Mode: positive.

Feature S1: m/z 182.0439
108.043 (53, C6H6NO+ loss of C2H2O3), 109.045 (4), 118.030 (7), 123.090 (4), 126.050 (8), 136.038 (65, C7H6NO2+ loss of CH2O2), 137.040 (11), 154.049 (100, C7H8NO3+ loss of CO)
C8H8NO4+; most likely C8H7NO4 as [M+H]+. No structure assigned. (p = 0.94). RT = 7.2 min

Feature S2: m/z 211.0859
167.059 (12, C11H7N2+ loss of C2H4O), 168.068 (5), 169.075 (89, C11H9N2+ loss of C2H2O), 170.078 (15), 185.070 (10, C11H9N2O+ loss of C2H2), 192.068 (5), 193.075 (100, C13H9N2+ loss of H2O), 194.078 (16), 211.086 (100, precursor)
Level 2: 1-acetyl beta carboline | C13H10N2O | [M+H]+ | CC(=O)c1nccc2c1[nH]c1ccccc12. (Alkaloids and derivatives > Harmala alkaloids). RT = 7.3 min

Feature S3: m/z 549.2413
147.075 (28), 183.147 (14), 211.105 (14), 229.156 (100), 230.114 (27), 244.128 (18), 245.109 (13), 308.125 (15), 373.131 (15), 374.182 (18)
No annotation. RT = 7.4 min

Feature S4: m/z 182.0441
108.043 (73, C6H6NO+ loss of C2H2O3), 109.047 (4), 118.027 (5, C7H4NO+ loss of CH2O2 + H2O), 136.038 (86, C7H6NO2+ loss of CH2O2), 137.040 (7), 154.049 (100, C7H8NO3+ loss of CO), 155.054 (9), 182.045 (4, precursor)
C8H8NO4+; most likely C8H7NO4 as [M+H]+. No structure assigned. (p = 0.94). RT = 7.6 min

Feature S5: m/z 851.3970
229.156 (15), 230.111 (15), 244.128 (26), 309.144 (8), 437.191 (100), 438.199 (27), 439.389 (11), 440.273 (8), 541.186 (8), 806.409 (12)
Unassigned. RT = 7.7 min

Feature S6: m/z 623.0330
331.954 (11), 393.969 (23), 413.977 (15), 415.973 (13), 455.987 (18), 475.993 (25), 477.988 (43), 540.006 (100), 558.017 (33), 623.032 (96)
No confident match or formula. RT = 7.7 min

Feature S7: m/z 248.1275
103.054 (17, C8H7+ loss of C6H11NO3), 124.087 (30), 128.060 (19), 148.083 (14), 160.112 (100, C11H14N+ loss of C3H4O3), 161.114 (23), 184.112 (69, C13H14N+ loss of CH2O2 + H2O), 202.122 (61, C13H16NO+ loss of CH2O2), 206.120 (24), 248.129 (15, precursor)
C14H18NO3+; most likely C14H17NO3 as [M+H]+. No structure assigned. (p = 0.96). RT = 7.8 min.
Chance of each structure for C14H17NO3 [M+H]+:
- 2-(4-oxopent-2-en-2-ylamino)-3-phenylpropanoic acid, CC(=O)C=C(C)NC(Cc1ccccc1)C(=O)O (45%)
- none of these (55%)

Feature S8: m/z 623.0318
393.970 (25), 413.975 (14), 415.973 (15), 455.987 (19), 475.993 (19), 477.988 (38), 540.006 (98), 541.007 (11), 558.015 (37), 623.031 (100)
Unknown. RT = 8.2 min

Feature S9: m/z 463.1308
120.081 (12), 223.062 (35), 225.043 (100), 226.043 (15), 227.020 (13), 227.038 (14), 283.028 (11, C15H9NO3S+•), 285.011 (16), 299.062 (90), 300.065 (29)
Ion formula C23H22F3N2O3S+; adduct and structure open. (p = 0.92). RT = 9.2 min

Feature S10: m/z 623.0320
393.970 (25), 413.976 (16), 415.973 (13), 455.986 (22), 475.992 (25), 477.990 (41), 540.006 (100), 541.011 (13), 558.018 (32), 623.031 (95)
Unknown. RT = 9.8 min

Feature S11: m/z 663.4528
383.137 (9), 439.203 (40, C26H32O4P+), 440.206 (8), 495.264 (100, C30H40O4P+ loss of C12H24), 496.268 (37), 551.328 (52, C34H48O4P+ loss of C8H16), 552.332 (23), 607.392 (21), 608.394 (10), 663.459 (6)
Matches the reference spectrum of Tris(2,4-di-tert-butylphenyl)phosphate. Formula C42H63O4P, ion [M+H]+, structure CC(C)(C)c1ccc(OP(=O)(Oc2ccc(C(C)(C)C)cc2C(C)(C)C)Oc2ccc(C(C)(C)C)cc2C(C)(C)C)c(C(C)(C)C)c1. (Organic phosphoric acids and derivatives). RT = 9.8 min

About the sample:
Source: Cutibacterium acnes and Staphylococcus aureus
Mass spectrometer: maXis
Sample metadata: extract: methanol-water (4:1); medium: BHI broth, anaerobic; material: culture supernatant; treatment: coculture; time: day 6; strain: KPA171202 and JE2
Study: C.acnes and S.aureus BHI coculture
Keywords: S. aureus, C. acnes, Coculture, skin microorganism
